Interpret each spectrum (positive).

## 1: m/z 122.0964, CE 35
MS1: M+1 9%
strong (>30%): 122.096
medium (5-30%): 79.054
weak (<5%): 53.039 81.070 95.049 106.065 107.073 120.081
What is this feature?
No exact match. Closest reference: 3,5-Dimethylpyridine, Cc1cncc(C)c1 ([M+H]+ 108.0808), shifted by +14.0157 (+CH2). 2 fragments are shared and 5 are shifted. That gives C8H11N ([M+H]+). Probably one more CH2 (methylated form or homolog); the site is not known. The link is tentative. RT = 244 s.
Assigned peaks: 53.039 C4H5+ (C4H7N lost); 79.054 C6H7+ (C2H5N lost); 81.070 C6H9+ (C2H3N lost); 106.065 C7H8N+ (CH4 lost); 107.073 C7H9N+•; 122.096 C8H12N+ precursor

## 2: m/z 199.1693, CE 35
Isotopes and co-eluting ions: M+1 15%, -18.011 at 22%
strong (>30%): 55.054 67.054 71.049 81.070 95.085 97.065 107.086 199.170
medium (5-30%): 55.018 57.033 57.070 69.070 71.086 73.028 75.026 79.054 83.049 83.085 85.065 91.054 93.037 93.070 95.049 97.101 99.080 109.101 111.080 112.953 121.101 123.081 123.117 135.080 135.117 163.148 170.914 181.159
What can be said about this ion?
The ion is C12H23O2+. (p = 1.00). RT = 112 s.
Assigned peaks: 55.018 C3H3O+; 55.054 C4H7+; 57.033 C3H5O+; 57.070 C4H9+; 67.054 C5H7+; 69.070 C5H9+; 71.049 C4H7O+; 71.086 C5H11+; 73.028 C3H5O2+; 79.054 C6H7+; 81.070 C6H9+; 83.049 C5H7O+; 83.085 C6H11+; 85.065 C5H9O+; 91.054 C7H7+; 93.070 C7H9+; 95.049 C6H7O+; 95.085 C7H11+; 97.065 C6H9O+; 97.101 C7H13+; 99.080 C6H11O+; 107.086 C8H11+ (C4H12O2 lost); 109.101 C8H13+ (C4H10O2 lost); 111.080 C7H11O+ (C5H12O lost); 121.101 C9H13+ (C3H10O2 lost); 123.117 C9H15+ (C3H8O2 lost); 135.117 C10H15+ (C2H8O2 lost); 163.148 C12H19+ (2 H2O lost); 181.159 C12H21O+ (H2O lost); 199.170 C12H23O2+ precursor

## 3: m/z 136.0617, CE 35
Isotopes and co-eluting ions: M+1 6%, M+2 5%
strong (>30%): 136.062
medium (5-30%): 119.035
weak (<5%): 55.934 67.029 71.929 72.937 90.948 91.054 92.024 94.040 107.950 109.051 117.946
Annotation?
The ion is C5H6N5+. Class: Imidazopyrimidines. (p = 1.00). RT = 177 s.
Assigned peaks: 67.029 C3H3N2+ (C2H3N3 lost); 92.024 C4H2N3+ (CH4N2 lost); 94.040 C4H4N3+ (CH2N2 lost); 109.051 C4H5N4+ (HCN lost); 119.035 C5H3N4+ (NH3 lost); 136.062 C5H6N5+ precursor

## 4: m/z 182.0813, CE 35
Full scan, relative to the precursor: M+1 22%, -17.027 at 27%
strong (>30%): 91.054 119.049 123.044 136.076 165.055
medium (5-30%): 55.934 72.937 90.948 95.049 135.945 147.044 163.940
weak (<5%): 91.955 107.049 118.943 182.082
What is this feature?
C9H11NO3, seen as [M+H]+. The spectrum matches Tyrosine, NC(Cc1ccc(O)cc1)C(=O)O (MSI level 2). Belongs to Organic acids and derivatives / Carboxylic acids and derivatives. RT = 166 s.
Assigned peaks: 91.054 C7H7+ (C2H5NO3 lost); 95.049 C6H7O+ (C3H5NO2 lost); 107.049 C7H7O+ (C2H5NO2 lost); 119.049 C8H7O+ (CH5NO2 lost); 123.044 C7H7O2+ (C2H5NO lost); 136.076 C8H10NO+ (CH2O2 lost); 147.044 C9H7O2+ (H2O + NH3 lost); 165.055 C9H9O3+ (NH3 lost); 182.082 C9H12NO3+ precursor

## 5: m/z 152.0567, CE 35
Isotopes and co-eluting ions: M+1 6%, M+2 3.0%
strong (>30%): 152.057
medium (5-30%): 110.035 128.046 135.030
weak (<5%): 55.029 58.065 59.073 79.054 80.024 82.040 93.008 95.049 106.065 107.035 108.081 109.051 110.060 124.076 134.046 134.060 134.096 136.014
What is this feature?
The ion is C5H6N5O+. Class: Imidazopyrimidines. May be an in-source fragment. (p = 1.00). RT = 238 s.
Assigned peaks: 55.029 C2H3N2+ (C3H3N3O lost); 80.024 C3H2N3+ (C2H4N2O lost); 82.040 C3H4N3+ (C2H2N2O lost); 107.035 C4H3N4+ (CH3NO lost); 109.051 C4H5N4+ (HNCO lost); 110.035 C4H4N3O+ (CH2N2 lost); 134.046 C5H4N5+ (H2O lost); 135.030 C5H3N4O+ (NH3 lost); 152.057 C5H6N5O+ precursor

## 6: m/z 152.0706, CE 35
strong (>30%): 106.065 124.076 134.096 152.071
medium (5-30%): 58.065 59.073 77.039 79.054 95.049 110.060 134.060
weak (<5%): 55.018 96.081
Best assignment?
The ion is C8H10NO2+. (p = 1.00). RT = 244 s.
Assigned peaks: 55.018 C3H3O+ (C5H7NO lost); 77.039 C6H5+ (C2H5NO2 lost); 79.054 C6H7+ (C2H3NO2 lost); 95.049 C6H7O+ (C2H3NO lost); 96.081 C6H10N+ (C2O2 lost); 106.065 C7H8N+ (CH2O2 lost); 110.060 C6H8NO+ (C2H2O lost); 124.076 C7H10NO+ (CO lost); 134.060 C8H8NO+ (H2O lost); 152.071 C8H10NO2+ precursor

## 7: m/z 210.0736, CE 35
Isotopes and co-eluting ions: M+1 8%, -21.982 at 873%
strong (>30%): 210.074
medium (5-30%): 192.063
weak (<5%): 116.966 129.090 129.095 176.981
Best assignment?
The ion is C8H13NNaO4+. (p = 0.90). RT = 193 s.
Assigned peaks: 192.063 C8H11NNaO3+ (H2O lost); 210.074 C8H13NNaO4+ precursor

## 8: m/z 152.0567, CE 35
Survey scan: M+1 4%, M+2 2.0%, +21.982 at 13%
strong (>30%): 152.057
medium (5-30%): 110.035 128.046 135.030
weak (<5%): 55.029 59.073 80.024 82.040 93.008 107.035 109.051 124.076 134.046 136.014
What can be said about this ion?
Putatively guanine (C5H5N5O, [M+H]+): Nc1nc(=O)c2[nH]cnc2[nH]1. Belongs to Organoheterocyclic compounds / Imidazopyrimidines. RT = 86 s.
Assigned peaks: 109.051 C4H5N4+ (HNCO lost); 110.035 C4H4N3O+ (CH2N2 lost); 134.046 C5H4N5+ (H2O lost); 135.030 C5H3N4O+ (NH3 lost); 152.057 C5H6N5O+ precursor

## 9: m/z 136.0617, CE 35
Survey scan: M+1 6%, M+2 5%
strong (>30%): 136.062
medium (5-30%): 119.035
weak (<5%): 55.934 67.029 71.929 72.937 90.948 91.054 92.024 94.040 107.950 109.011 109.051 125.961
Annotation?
The ion is C5H6N5+. Class: Imidazopyrimidines. (p = 1.00). RT = 143 s.
Assigned peaks: 67.029 C3H3N2+ (C2H3N3 lost); 92.024 C4H2N3+ (CH4N2 lost); 94.040 C4H4N3+ (CH2N2 lost); 109.051 C4H5N4+ (HCN lost); 119.035 C5H3N4+ (NH3 lost); 136.062 C5H6N5+ precursor

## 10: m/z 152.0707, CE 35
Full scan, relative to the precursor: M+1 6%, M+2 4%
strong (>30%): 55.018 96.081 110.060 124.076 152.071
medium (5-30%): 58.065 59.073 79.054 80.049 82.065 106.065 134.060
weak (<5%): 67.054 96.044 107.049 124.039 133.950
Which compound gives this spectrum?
The ion is C8H10NO2+. May be an in-source fragment. (p = 0.99). RT = 193 s.
Assigned peaks: 55.018 C3H3O+ (C5H7NO lost); 79.054 C6H7+ (C2H3NO2 lost); 80.049 C5H6N+ (C3H4O2 lost); 82.065 C5H8N+ (C3H2O2 lost); 96.081 C6H10N+ (C2O2 lost); 106.065 C7H8N+ (CH2O2 lost); 110.060 C6H8NO+ (C2H2O lost); 124.076 C7H10NO+ (CO lost); 134.060 C8H8NO+ (H2O lost); 152.071 C8H10NO2+ precursor

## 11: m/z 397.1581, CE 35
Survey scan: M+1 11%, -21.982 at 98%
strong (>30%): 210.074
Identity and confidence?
The ion is C16H26N2NaO8+. (p = 0.95). RT = 193 s.
Assigned peaks: 210.074 C8H13NNaO4+

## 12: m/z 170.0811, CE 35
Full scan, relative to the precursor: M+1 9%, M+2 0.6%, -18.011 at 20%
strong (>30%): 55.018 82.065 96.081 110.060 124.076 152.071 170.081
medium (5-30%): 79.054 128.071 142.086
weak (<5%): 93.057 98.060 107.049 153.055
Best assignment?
The ion is C8H12NO3+. (p = 1.00). RT = 195 s.
Assigned peaks: 55.018 C3H3O+; 79.054 C6H7+ (C2H5NO3 lost); 82.065 C5H8N+ (C3H4O3 lost); 96.081 C6H10N+ (C2H2O3 lost); 98.060 C5H8NO+ (C3H4O2 lost); 107.049 C7H7O+ (CH5NO2 lost); 110.060 C6H8NO+ (C2H4O2 lost); 124.076 C7H10NO+ (CH2O2 lost); 128.071 C6H10NO2+ (C2H2O lost); 142.086 C7H12NO2+ (CO lost); 152.071 C8H10NO2+ (H2O lost); 170.081 C8H12NO3+ precursor

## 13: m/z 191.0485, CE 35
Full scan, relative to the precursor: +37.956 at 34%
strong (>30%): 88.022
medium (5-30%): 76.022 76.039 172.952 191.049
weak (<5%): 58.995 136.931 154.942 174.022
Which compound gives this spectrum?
Likely formula C6H10N2O3S ([M+H]+, ion C6H11N2O3S+). Class: Carboxylic acids and derivatives. (p = 0.98). RT = 91 s.
Possible structures for C6H10N2O3S [M+H]+ (probability): 2-[[(4R)-1,3-thiazolidine-4-carbonyl]amino]acetic acid, O=C(O)CNC(=O)C1CSCN1 (in silico): 0.19; not listed: 0.81
Assigned peaks: 76.022 C2H6NS+; 76.039 C2H6NO2+; 88.022 C3H6NS+; 174.022 C6H8NO3S+ (NH3 lost); 191.049 C6H11N2O3S+ precursor

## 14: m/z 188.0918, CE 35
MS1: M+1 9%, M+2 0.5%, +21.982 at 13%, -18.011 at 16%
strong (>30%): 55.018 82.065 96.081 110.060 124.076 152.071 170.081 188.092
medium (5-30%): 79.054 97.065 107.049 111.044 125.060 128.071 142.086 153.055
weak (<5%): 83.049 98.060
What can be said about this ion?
The ion is C8H14NO4+. (p = 1.00). RT = 193 s.
Assigned peaks: 55.018 C3H3O+; 79.054 C6H7+; 82.065 C5H8N+; 96.081 C6H10N+ (C2H4O4 lost); 97.065 C6H9O+ (C2H5NO3 lost); 107.049 C7H7O+ (CH7NO3 lost); 110.060 C6H8NO+ (C2H6O3 lost); 111.044 C6H7O2+ (C2H7NO2 lost); 124.076 C7H10NO+ (CH2O2 + H2O lost); 125.060 C7H9O2+ (CH5NO2 lost); 128.071 C6H10NO2+ (C2H4O2 lost); 142.086 C7H12NO2+ (CH2O2 lost); 152.071 C8H10NO2+ (2 H2O lost); 153.055 C8H9O3+ (H2O + NH3 lost); 170.081 C8H12NO3+ (H2O lost); 188.092 C8H14NO4+ precursor

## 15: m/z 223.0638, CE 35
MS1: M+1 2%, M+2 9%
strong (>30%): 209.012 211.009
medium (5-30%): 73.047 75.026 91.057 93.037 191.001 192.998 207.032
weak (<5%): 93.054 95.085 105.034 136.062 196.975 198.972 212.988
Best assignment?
Unknown. RT = 93 s

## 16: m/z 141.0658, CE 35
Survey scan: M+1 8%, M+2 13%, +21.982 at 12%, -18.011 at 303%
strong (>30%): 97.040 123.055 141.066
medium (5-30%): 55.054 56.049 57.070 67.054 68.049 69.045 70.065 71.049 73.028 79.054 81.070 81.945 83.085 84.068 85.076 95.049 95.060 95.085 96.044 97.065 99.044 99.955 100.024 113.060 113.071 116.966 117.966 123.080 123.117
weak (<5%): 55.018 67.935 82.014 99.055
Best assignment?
The ion is C6H9N2O2+. (p = 0.95). RT = 244 s.
Assigned peaks: 55.018 C3H3O+ (C3H6N2O lost); 55.054 C4H7+ (C2H2N2O2 lost); 56.049 C3H6N+ (C3H3NO2 lost); 57.070 C4H9+ (C2N2O2 lost); 67.054 C5H7+ (CH2N2O2 lost); 68.049 C4H6N+ (C2H3NO2 lost); 69.045 C3H5N2+ (C3H4O2 lost); 70.065 C4H8N+ (C2HNO2 lost); 71.049 C4H7O+ (C2H2N2O lost); 73.028 C3H5O2+ (C3H4N2 lost); 85.076 C4H9N2+ (C2O2 lost); 95.060 C5H7N2+ (CH2O2 lost); 96.044 C5H6NO+ (CH3NO lost); 97.040 C4H5N2O+ (C2H4O lost); 99.055 C4H7N2O+ (C2H2O lost); 113.071 C5H9N2O+ (CO lost); 123.055 C6H7N2O+ (H2O lost); 141.066 C6H9N2O2+ precursor

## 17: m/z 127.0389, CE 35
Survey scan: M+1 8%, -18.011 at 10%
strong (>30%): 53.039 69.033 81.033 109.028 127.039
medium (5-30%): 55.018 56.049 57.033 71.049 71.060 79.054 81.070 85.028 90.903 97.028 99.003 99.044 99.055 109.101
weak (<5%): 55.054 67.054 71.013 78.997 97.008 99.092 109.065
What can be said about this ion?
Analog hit: 3,4-dihydroxyphenylglycol | OCC(O)c1ccc(O)c(O)c1 | [M+H-H2O]+ | delta -26.0157 | -C2H2. (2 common, 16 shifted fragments) Ion formula C6H7O3+. Treat the relationship as a lead only. RT = 74 s.
Assigned peaks: 53.039 C4H5+ (C2H2O3 lost); 55.054 C4H7+ (C2O3 lost); 57.033 C3H5O+ (C3H2O2 lost); 69.033 C4H5O+ (C2H2O2 lost); 71.049 C4H7O+ (C2O2 lost); 81.033 C5H5O+ (CH2O2 lost); 85.028 C4H5O2+ (C2H2O lost); 97.028 C5H5O2+ (CH2O lost); 99.044 C5H7O2+ (CO lost); 109.028 C6H5O2+ (H2O lost); 127.039 C6H7O3+ precursor

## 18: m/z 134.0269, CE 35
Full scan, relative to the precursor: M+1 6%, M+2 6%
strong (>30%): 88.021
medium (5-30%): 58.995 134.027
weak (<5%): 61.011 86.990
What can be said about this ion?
Neutral formula C4H7NO2S ([M+H]+); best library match Thiazolidine-4-carboxylic acid, SMILES O=C(O)C1CSCN1. (Organic acids and derivatives > Carboxylic acids and derivatives). RT = 73 s.
Assigned peaks: 58.995 C2H3S+ (C2H5NO2 lost); 61.011 C2H5S+ (C2H3NO2 lost); 86.990 C3H3OS+ (CH5NO lost); 88.021 C3H6NS+ (CH2O2 lost); 134.027 C4H8NO2S+ precursor

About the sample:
Species: Homo sapiens
Instrument: Thermo Orbitrap Fusion Lumos Tribrid
Study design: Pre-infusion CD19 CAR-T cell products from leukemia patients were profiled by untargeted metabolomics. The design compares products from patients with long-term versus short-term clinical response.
Material: pre-infusion CD19 CAR-T cells
Clinical group: leukemia
Method: reversed-phase positive mode
Sample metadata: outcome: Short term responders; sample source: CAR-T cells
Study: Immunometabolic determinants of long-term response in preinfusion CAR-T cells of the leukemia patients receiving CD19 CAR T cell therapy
